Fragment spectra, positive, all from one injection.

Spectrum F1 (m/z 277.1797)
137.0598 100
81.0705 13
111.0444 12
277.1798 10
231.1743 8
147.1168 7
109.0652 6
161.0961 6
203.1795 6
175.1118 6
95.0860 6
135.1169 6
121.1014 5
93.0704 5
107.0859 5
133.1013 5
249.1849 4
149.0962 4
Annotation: Ion formula C17H25O3+; adduct and structure open. Elutes at 9.9 min.
Peak formulas, by exact mass: 81.0705 C6H9+; 93.0704 C7H9+; 95.0860 C7H11+; 107.0859 C8H11+; 109.0652 C7H9O+; 111.0444 C6H7O2+; 121.1014 C9H13+; 133.1013 C10H13+; 135.1169 C10H15+; 137.0598 C8H9O2+; 147.1168 C11H15+; 149.0962 C10H13O+; 161.0961 C11H13O+; 175.1118 C12H15O+; 203.1795 C15H23+ (C2H2O3 lost); 231.1743 C16H23O+ (CH2O2 lost); 249.1849 C16H25O2+ (CO lost); 277.1798 C17H25O3+ precursor

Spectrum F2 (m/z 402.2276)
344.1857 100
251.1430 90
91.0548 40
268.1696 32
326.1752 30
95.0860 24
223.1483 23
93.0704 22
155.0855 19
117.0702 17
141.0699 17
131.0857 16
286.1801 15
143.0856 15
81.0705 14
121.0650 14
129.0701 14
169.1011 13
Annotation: Ion formula C23H32NO5+; adduct and structure open. Elutes at 10.2 min.
Peak formulas, by exact mass: 81.0705 C6H9+; 91.0548 C7H7+; 93.0704 C7H9+; 95.0860 C7H11+; 117.0702 C9H9+; 121.0650 C8H9O+; 129.0701 C10H9+; 131.0857 C10H11+; 141.0699 C11H9+; 143.0856 C11H11+; 155.0855 C12H11+; 169.1011 C13H13+; 223.1483 C17H19+; 251.1430 C18H19O+; 268.1696 C18H22NO+; 286.1801 C18H24NO2+; 326.1752 C20H24NO3+ (C3H8O2 lost); 344.1857 C20H26NO4+ (C3H6O lost)

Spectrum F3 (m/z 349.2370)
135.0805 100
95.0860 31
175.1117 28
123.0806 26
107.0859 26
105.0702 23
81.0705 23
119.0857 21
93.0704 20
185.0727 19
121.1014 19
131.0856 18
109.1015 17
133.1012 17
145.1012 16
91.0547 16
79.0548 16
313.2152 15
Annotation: Ion C21H33O4+, likely [M+H]+ of C21H32O4; structure open. Elutes at 9.9 min.
Peak formulas, by exact mass: 79.0548 C6H7+; 81.0705 C6H9+; 91.0547 C7H7+; 93.0704 C7H9+; 95.0860 C7H11+; 105.0702 C8H9+; 107.0859 C8H11+; 109.1015 C8H13+; 119.0857 C9H11+; 121.1014 C9H13+; 123.0806 C8H11O+; 131.0856 C10H11+; 133.1012 C10H13+; 135.0805 C9H11O+; 145.1012 C11H13+; 175.1117 C12H15O+

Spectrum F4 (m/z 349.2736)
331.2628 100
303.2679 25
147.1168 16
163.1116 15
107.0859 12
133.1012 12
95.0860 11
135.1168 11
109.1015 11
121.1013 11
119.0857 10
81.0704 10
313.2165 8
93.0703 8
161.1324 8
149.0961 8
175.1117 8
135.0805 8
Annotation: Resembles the [M+H-H2O]+ spectrum of Prostaglandin A1 (CCCCCC(O)C=CC1C=CC(=O)C1CCCCCCC(=O)O, m/z 319.2268); the precursor differs by +C2H6. (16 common, 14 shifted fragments) That gives C22H37O3+. The link is tentative. Elutes at 10.1 min.
Peak formulas, by exact mass: 81.0704 C6H9+; 93.0703 C7H9+; 95.0860 C7H11+; 107.0859 C8H11+; 109.1015 C8H13+; 119.0857 C9H11+; 121.1013 C9H13+; 133.1012 C10H13+; 135.0805 C9H11O+; 135.1168 C10H15+; 147.1168 C11H15+; 161.1324 C12H17+; 163.1116 C11H15O+; 175.1117 C12H15O+; 303.2679 C21H35O+ (CH2O2 lost); 331.2628 C22H35O2+ (H2O lost)

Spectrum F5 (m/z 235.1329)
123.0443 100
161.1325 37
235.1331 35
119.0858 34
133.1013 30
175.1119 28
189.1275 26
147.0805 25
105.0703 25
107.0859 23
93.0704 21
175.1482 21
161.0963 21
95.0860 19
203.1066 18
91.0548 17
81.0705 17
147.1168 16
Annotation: Ion formula C14H19O3+; adduct and structure open. Elutes at 9.9 min.
Peak formulas, by exact mass: 81.0705 C6H9+; 91.0548 C7H7+; 93.0704 C7H9+; 95.0860 C7H11+; 105.0703 C8H9+; 107.0859 C8H11+; 119.0858 C9H11+; 123.0443 C7H7O2+; 133.1013 C10H13+; 147.0805 C10H11O+ (C4H8O2 lost); 147.1168 C11H15+ (C3H4O3 lost); 161.0963 C11H13O+ (C3H6O2 lost); 161.1325 C12H17+ (C2H2O3 lost); 175.1119 C12H15O+ (C2H4O2 lost); 189.1275 C13H17O+ (CH2O2 lost); 203.1066 C13H15O2+ (CH4O lost); 235.1331 C14H19O3+ precursor

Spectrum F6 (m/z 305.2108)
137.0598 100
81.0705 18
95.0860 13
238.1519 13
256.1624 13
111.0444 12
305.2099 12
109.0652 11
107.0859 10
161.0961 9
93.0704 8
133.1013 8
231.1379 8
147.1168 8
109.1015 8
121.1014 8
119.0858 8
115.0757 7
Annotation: Ion formula C19H29O3+; adduct and structure open. Elutes at 9.7 min.
Peak formulas, by exact mass: 81.0705 C6H9+; 93.0704 C7H9+; 95.0860 C7H11+; 107.0859 C8H11+; 109.0652 C7H9O+; 109.1015 C8H13+; 111.0444 C6H7O2+; 115.0757 C6H11O2+; 119.0858 C9H11+; 121.1014 C9H13+; 133.1013 C10H13+; 137.0598 C8H9O2+; 147.1168 C11H15+; 161.0961 C11H13O+; 231.1379 C15H19O2+ (C4H10O lost); 305.2099 C19H29O3+ precursor

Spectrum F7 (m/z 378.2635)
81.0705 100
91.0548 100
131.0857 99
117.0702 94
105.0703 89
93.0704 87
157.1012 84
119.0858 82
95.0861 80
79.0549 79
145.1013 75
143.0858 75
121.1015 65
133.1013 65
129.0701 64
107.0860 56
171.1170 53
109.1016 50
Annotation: Ion formula C22H36NO4+; adduct and structure open. Elutes at 10.0 min.
Peak formulas, by exact mass: 79.0549 C6H7+; 81.0705 C6H9+; 91.0548 C7H7+; 93.0704 C7H9+; 95.0861 C7H11+; 105.0703 C8H9+; 107.0860 C8H11+; 109.1016 C8H13+; 117.0702 C9H9+; 119.0858 C9H11+; 121.1015 C9H13+; 129.0701 C10H9+; 131.0857 C10H11+; 133.1013 C10H13+; 143.0858 C11H11+; 145.1013 C11H13+; 157.1012 C12H13+; 171.1170 C13H15+

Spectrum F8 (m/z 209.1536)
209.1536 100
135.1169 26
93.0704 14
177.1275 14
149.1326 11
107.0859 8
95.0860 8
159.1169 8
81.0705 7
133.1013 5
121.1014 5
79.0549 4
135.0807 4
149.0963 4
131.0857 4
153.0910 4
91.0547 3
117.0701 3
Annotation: Ion formula C13H21O2+; adduct and structure open. Elutes at 10.3 min.
Peak formulas, by exact mass: 79.0549 C6H7+; 81.0705 C6H9+; 91.0547 C7H7+; 93.0704 C7H9+; 95.0860 C7H11+; 107.0859 C8H11+; 121.1014 C9H13+ (C4H8O2 lost); 131.0857 C10H11+ (C3H10O2 lost); 133.1013 C10H13+ (C3H8O2 lost); 135.0807 C9H11O+ (C4H10O lost); 135.1169 C10H15+ (C3H6O2 lost); 149.0963 C10H13O+ (C3H8O lost); 149.1326 C11H17+ (C2H4O2 lost); 153.0910 C9H13O2+ (C4H8 lost); 159.1169 C12H15+ (CH6O2 lost); 177.1275 C12H17O+ (CH4O lost); 209.1536 C13H21O2+ precursor

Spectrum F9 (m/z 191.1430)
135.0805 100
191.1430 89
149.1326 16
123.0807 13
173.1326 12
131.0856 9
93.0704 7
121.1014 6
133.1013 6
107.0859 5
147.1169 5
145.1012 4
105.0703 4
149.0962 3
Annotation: Ion formula C13H19O+; adduct and structure open. Elutes at 9.9 min.
Possible structures (probability): 13% 4-(2,6,6-trimethylcyclohex-2-en-1-ylidene)but-3-en-2-one, CC(=O)C=C=C1C(C)=CCCC1(C)C as [M+H]+; 6% hydroxy-beta-ionone, CC(=O)C=CC1=C(C)CC(O)CC1(C)C as [M+H-H2O]+; 81% not listed
Peak formulas, by exact mass: 93.0704 C7H9+ (C6H10O lost); 107.0859 C8H11+ (C5H8O lost); 121.1014 C9H13+ (C4H6O lost); 123.0807 C8H11O+ (C5H8 lost); 131.0856 C10H11+ (C3H8O lost); 133.1013 C10H13+ (C3H6O lost); 135.0805 C9H11O+ (C4H8 lost); 147.1169 C11H15+ (C2H4O lost); 149.1326 C11H17+ (C2H2O lost); 173.1326 C13H17+ (H2O lost); 191.1430 C13H19O+ precursor

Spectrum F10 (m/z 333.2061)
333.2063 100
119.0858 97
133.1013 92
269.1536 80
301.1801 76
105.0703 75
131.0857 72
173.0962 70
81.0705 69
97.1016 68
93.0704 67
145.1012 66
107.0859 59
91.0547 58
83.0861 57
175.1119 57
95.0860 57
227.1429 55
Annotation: Ion formula C20H29O4+; adduct and structure open. Elutes at 9.9 min.
Peak formulas, by exact mass: 81.0705 C6H9+; 83.0861 C6H11+; 91.0547 C7H7+; 93.0704 C7H9+; 95.0860 C7H11+; 97.1016 C7H13+; 105.0703 C8H9+; 107.0859 C8H11+; 119.0858 C9H11+; 131.0857 C10H11+; 133.1013 C10H13+; 145.1012 C11H13+; 173.0962 C12H13O+; 175.1119 C12H15O+; 227.1429 C16H19O+; 269.1536 C18H21O2+ (C2H8O2 lost); 301.1801 C19H25O3+ (CH4O lost); 333.2063 C20H29O4+ precursor

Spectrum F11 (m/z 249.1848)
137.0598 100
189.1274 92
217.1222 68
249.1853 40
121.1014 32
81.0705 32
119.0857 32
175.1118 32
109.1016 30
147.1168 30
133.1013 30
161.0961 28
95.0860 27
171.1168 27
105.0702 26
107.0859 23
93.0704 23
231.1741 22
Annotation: Ion formula C16H25O2+; adduct and structure open. Elutes at 10.0 min.
Peak formulas, by exact mass: 81.0705 C6H9+; 93.0704 C7H9+; 95.0860 C7H11+; 105.0702 C8H9+; 107.0859 C8H11+; 109.1016 C8H13+; 119.0857 C9H11+; 121.1014 C9H13+; 133.1013 C10H13+; 137.0598 C8H9O2+; 147.1168 C11H15+; 161.0961 C11H13O+ (C5H12O lost); 171.1168 C13H15+ (C3H10O2 lost); 175.1118 C12H15O+ (C4H10O lost); 189.1274 C13H17O+ (C3H8O lost); 231.1741 C16H23O+ (H2O lost); 249.1853 C16H25O2+ precursor

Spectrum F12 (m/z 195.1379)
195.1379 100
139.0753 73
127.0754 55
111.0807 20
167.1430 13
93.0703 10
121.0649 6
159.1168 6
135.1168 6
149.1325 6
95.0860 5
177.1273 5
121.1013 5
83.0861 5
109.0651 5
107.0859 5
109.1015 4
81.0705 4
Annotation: Ion formula C12H19O2+; adduct and structure open. Elutes at 10.1 min.
Peak formulas, by exact mass: 81.0705 C6H9+; 83.0861 C6H11+; 93.0703 C7H9+; 95.0860 C7H11+; 107.0859 C8H11+ (C4H8O2 lost); 109.0651 C7H9O+ (C5H10O lost); 109.1015 C8H13+ (C4H6O2 lost); 111.0807 C7H11O+ (C5H8O lost); 121.0649 C8H9O+ (C4H10O lost); 121.1013 C9H13+ (C3H6O2 lost); 127.0754 C7H11O2+ (C5H8 lost); 135.1168 C10H15+ (C2H4O2 lost); 139.0753 C8H11O2+ (C4H8 lost); 149.1325 C11H17+ (CH2O2 lost); 159.1168 C12H15+ (2 H2O lost); 167.1430 C11H19O+ (CO lost); 177.1273 C12H17O+ (H2O lost); 195.1379 C12H19O2+ precursor

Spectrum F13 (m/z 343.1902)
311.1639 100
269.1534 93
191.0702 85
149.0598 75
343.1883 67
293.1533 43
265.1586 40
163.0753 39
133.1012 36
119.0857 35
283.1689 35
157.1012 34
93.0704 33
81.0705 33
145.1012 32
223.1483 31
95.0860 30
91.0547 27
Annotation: No annotation. Elutes at 9.9 min.

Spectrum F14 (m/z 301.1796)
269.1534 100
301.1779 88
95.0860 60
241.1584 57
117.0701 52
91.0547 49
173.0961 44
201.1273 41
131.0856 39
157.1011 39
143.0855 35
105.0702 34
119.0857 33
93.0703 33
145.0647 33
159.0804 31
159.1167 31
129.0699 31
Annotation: No annotation. Elutes at 10.3 min.

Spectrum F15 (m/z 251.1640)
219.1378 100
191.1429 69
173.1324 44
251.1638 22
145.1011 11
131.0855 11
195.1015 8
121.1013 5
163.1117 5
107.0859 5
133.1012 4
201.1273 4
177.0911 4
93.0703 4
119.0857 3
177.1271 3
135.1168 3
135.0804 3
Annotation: Ion C15H23O3+, likely [M+H]+ of C15H22O3; structure open. Elutes at 9.7 min.
Peak formulas, by exact mass: 107.0859 C8H11+; 121.1013 C9H13+; 131.0855 C10H11+; 133.1012 C10H13+; 145.1011 C11H13+; 163.1117 C11H15O+ (C4H8O2 lost); 173.1324 C13H17+ (C2H6O3 lost); 191.1429 C13H19O+ (C2H4O2 lost); 195.1015 C11H15O3+ (C4H8 lost); 201.1273 C14H17O+ (CH6O2 lost); 219.1378 C14H19O2+ (CH4O lost); 251.1638 C15H23O3+ precursor

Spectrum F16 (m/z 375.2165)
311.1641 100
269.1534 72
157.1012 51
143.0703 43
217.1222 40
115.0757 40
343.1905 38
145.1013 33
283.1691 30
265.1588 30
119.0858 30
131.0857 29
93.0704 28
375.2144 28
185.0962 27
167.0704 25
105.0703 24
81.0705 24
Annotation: Ion formula C22H31O5+; adduct and structure open. Elutes at 10.2 min.
Peak formulas, by exact mass: 81.0705 C6H9+; 93.0704 C7H9+; 105.0703 C8H9+; 115.0757 C6H11O2+; 119.0858 C9H11+; 131.0857 C10H11+; 143.0703 C7H11O3+; 145.1013 C11H13+; 157.1012 C12H13+; 167.0704 C9H11O3+; 185.0962 C13H13O+; 217.1222 C14H17O2+; 265.1588 C19H21O+; 269.1534 C18H21O2+; 283.1691 C19H23O2+ (C3H8O3 lost); 311.1641 C20H23O3+ (C2H8O2 lost); 343.1905 C21H27O4+ (CH4O lost); 375.2144 C22H31O5+ precursor

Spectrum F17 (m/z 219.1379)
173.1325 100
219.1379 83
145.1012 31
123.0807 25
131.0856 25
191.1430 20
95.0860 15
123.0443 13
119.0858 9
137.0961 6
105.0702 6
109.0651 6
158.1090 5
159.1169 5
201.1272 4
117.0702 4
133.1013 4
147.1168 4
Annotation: Ion formula C14H19O2+; adduct and structure open. Elutes at 9.6 min.
Peak formulas, by exact mass: 95.0860 C7H11+; 105.0702 C8H9+; 109.0651 C7H9O+; 117.0702 C9H9+; 119.0858 C9H11+; 123.0443 C7H7O2+ (C7H12 lost); 123.0807 C8H11O+ (C6H8O lost); 131.0856 C10H11+ (C4H8O2 lost); 137.0961 C9H13O+ (C5H6O lost); 145.1012 C11H13+ (C3H6O2 lost); 159.1169 C12H15+ (C2H4O2 lost); 173.1325 C13H17+ (CH2O2 lost); 191.1430 C13H19O+ (CO lost); 201.1272 C14H17O+ (H2O lost); 219.1379 C14H19O2+ precursor

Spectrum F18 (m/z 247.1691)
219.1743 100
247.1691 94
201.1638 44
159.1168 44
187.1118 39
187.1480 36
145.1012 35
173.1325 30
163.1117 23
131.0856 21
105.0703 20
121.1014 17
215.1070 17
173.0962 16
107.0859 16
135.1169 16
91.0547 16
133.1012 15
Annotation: Ion formula C16H23O2+; adduct and structure open. Elutes at 10.1 min.
Peak formulas, by exact mass: 91.0547 C7H7+; 105.0703 C8H9+; 107.0859 C8H11+; 121.1014 C9H13+; 131.0856 C10H11+; 133.1012 C10H13+; 135.1169 C10H15+; 145.1012 C11H13+; 159.1168 C12H15+ (C4H8O2 lost); 163.1117 C11H15O+ (C5H8O lost); 173.0962 C12H13O+ (C4H10O lost); 173.1325 C13H17+ (C3H6O2 lost); 187.1118 C13H15O+ (C3H8O lost); 187.1480 C14H19+ (C2H4O2 lost); 201.1638 C15H21+ (CH2O2 lost); 219.1743 C15H23O+ (CO lost); 247.1691 C16H23O2+ precursor

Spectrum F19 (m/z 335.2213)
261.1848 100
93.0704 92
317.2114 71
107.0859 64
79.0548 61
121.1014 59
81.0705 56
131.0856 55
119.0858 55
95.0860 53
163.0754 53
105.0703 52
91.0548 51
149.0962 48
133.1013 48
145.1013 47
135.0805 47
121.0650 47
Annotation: Ion C20H31O4+, likely [M+H]+ of C20H30O4; structure open. Elutes at 9.7 min.
Peak formulas, by exact mass: 79.0548 C6H7+; 81.0705 C6H9+; 91.0548 C7H7+; 93.0704 C7H9+; 95.0860 C7H11+; 105.0703 C8H9+; 107.0859 C8H11+; 119.0858 C9H11+; 121.0650 C8H9O+; 121.1014 C9H13+; 131.0856 C10H11+; 133.1013 C10H13+; 135.0805 C9H11O+; 145.1013 C11H13+; 149.0962 C10H13O+; 163.0754 C10H11O2+; 261.1848 C17H25O2+ (C3H6O2 lost); 317.2114 C20H29O3+ (H2O lost)

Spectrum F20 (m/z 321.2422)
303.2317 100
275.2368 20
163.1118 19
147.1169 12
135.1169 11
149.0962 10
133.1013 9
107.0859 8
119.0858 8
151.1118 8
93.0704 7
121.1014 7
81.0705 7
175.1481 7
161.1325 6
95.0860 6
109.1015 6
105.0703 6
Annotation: Ion C20H33O3+, likely [M+H]+ of C20H32O3; structure open. Elutes at 9.6 min.
Possible structures for C20H32O3 [M+H]+ (probability): 41% 12,15-Epoxy-13,14-dimethyloctadeca-12,14,16-trienoic acid, CC=Cc1oc(CCCCCCCCCCC(=O)O)c(C)c1C; 6% 6-Oxocativic acid, CC1=CC(=O)C2C(C)(C)CCCC2(C)C1CCC(C)CC(=O)O; 53% not listed
Peak formulas, by exact mass: 81.0705 C6H9+; 93.0704 C7H9+; 95.0860 C7H11+; 105.0703 C8H9+; 107.0859 C8H11+; 109.1015 C8H13+; 119.0858 C9H11+; 121.1014 C9H13+; 133.1013 C10H13+; 135.1169 C10H15+; 147.1169 C11H15+; 149.0962 C10H13O+; 151.1118 C10H15O+; 161.1325 C12H17+; 163.1118 C11H15O+; 175.1481 C13H19+; 275.2368 C19H31O+ (CH2O2 lost); 303.2317 C20H31O2+ (H2O lost)

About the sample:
Species named by the depositors: Lingulodinium
Acquired on: Q Exactive
Sample: material: seawater dissolved organic matter (PPL extracted); setting: coastal pier, red tide bloom; method: positive mode
Study: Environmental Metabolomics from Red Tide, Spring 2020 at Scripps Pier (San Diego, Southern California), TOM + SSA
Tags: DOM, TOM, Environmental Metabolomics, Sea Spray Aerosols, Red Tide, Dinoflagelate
